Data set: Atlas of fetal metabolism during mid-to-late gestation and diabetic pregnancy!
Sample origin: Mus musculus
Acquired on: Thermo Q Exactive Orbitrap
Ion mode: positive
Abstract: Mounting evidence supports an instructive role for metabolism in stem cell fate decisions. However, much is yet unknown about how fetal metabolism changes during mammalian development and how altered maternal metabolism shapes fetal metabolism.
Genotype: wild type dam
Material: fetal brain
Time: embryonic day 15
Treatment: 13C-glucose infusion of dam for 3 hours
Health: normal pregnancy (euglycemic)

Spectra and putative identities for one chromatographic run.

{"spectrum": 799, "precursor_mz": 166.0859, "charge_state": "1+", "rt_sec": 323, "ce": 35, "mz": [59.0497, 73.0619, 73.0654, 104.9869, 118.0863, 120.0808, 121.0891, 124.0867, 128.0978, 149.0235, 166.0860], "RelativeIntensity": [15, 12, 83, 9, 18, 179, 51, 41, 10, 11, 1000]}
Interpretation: Likely formula C9H11NO2 ([M+H]+, ion C9H12NO2+). Estimated probability 0.74.
Annotated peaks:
  m/z 59.0497 C3H7O+
  m/z 73.0654 C4H9O+ loss of C5H3NO
  m/z 120.0808 C8H10N+ loss of CH2O2
  m/z 121.0891 C8H11N+•
  m/z 166.0860 precursor
Possible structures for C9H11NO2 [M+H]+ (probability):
  Phenylalanine, NC(Cc1ccccc1)C(=O)O (30%)
  something else (70%)

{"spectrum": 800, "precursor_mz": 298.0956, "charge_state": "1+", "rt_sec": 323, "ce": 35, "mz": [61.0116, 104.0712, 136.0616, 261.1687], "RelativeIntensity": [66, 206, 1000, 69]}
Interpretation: Ion formula C11H16N5O3S+; adduct and structure open. Estimated probability 0.99.
Annotated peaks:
  m/z 61.0116 C2H5S+
  m/z 104.0712 C4H10NO2+
  m/z 136.0616 C5H6N5+

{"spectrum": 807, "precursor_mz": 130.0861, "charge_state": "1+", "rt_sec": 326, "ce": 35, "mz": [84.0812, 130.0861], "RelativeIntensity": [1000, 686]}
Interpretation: Likely formula C6H11NO2 ([M+H]+, ion C6H12NO2+). Class: Carboxylic acids and derivatives. Estimated probability 0.97.
Annotated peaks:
  m/z 84.0812 C5H10N+ loss of CH2O2
  m/z 130.0861 precursor

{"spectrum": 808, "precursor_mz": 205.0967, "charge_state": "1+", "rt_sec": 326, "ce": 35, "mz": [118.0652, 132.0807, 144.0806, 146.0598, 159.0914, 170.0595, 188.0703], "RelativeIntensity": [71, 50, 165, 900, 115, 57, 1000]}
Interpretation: [M+H]+ of Tryptophan (C11H12N2O2); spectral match. NC(Cc1c[nH]c2ccccc12)C(=O)O Alternative with the same formula: O=C(O)CNCc1c[nH]c2ccccc12. Compound class: Organoheterocyclic compounds > Indoles and derivatives.
Annotated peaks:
  m/z 118.0652 C8H8N+ loss of C3H5NO2
  m/z 132.0807 C9H10N+ loss of C2H3NO2
  m/z 144.0806 C10H10N+ loss of CH3NO2
  m/z 146.0598 C9H8NO+ loss of C2H5NO
  m/z 159.0914 C10H11N2+ loss of CH2O2
  m/z 170.0595 C11H8NO+ loss of H2O + NH3
  m/z 188.0703 C11H10NO2+ loss of NH3

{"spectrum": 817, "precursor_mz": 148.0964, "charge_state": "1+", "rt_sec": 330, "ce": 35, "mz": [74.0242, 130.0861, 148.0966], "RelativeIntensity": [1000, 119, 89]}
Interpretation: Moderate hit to Hydroxyisoleucine, CC(O)C(C)C(N)C(=O)O; C6H13NO3 as [M+H]+. The formula is firmer than the structure. Class: Carboxylic acids and derivatives.
Annotated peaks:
  m/z 74.0242 C2H4NO2+ loss of C4H10O
  m/z 130.0861 C6H12NO2+ loss of H2O
  m/z 148.0966 precursor

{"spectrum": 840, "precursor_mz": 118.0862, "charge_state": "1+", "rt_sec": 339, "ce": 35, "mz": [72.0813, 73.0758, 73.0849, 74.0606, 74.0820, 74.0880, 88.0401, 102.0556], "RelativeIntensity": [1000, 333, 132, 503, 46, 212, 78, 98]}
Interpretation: Ion formula C5H12NO2+; adduct and structure open. Class: Carboxylic acids and derivatives. Estimated probability 1.00.
Annotated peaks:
  m/z 72.0813 C4H10N+ loss of CH2O2
  m/z 74.0606 C3H8NO+ loss of C2H4O
  m/z 88.0401 C3H6NO2+ loss of C2H6
  m/z 102.0556 C4H8NO2+ loss of CH4

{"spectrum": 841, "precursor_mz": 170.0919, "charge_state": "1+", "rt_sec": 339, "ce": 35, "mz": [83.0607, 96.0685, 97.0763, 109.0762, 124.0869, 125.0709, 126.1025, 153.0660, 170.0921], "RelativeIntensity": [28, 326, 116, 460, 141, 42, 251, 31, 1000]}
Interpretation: Putatively 3-methylhistidine (C7H11N3O2, [M+H]+): Cn1cncc1CC(N)C(=O)O Alternative with the same formula: 1-Methyl-L-histidine (Cn1cnc(CC(N)C(=O)O)c1). Compound class: Organic acids and derivatives / Carboxylic acids and derivatives.
Annotated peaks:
  m/z 83.0607 C4H7N2+ loss of C3H5NO2
  m/z 97.0763 C5H9N2+ loss of C2H3NO2
  m/z 109.0762 C6H9N2+ loss of CH3NO2
  m/z 124.0869 C6H10N3+ loss of CH2O2
  m/z 125.0709 C6H9N2O+ loss of CH3NO
  m/z 126.1025 C6H12N3+ loss of CO2
  m/z 153.0660 C7H9N2O2+ loss of NH3
  m/z 170.0921 precursor

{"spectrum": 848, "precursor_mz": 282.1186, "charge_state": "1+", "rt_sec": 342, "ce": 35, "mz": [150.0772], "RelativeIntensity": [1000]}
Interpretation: Ion formula C11H16N5O4+; adduct and structure open. Estimated probability 1.00.
Annotated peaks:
  m/z 150.0772 C6H8N5+
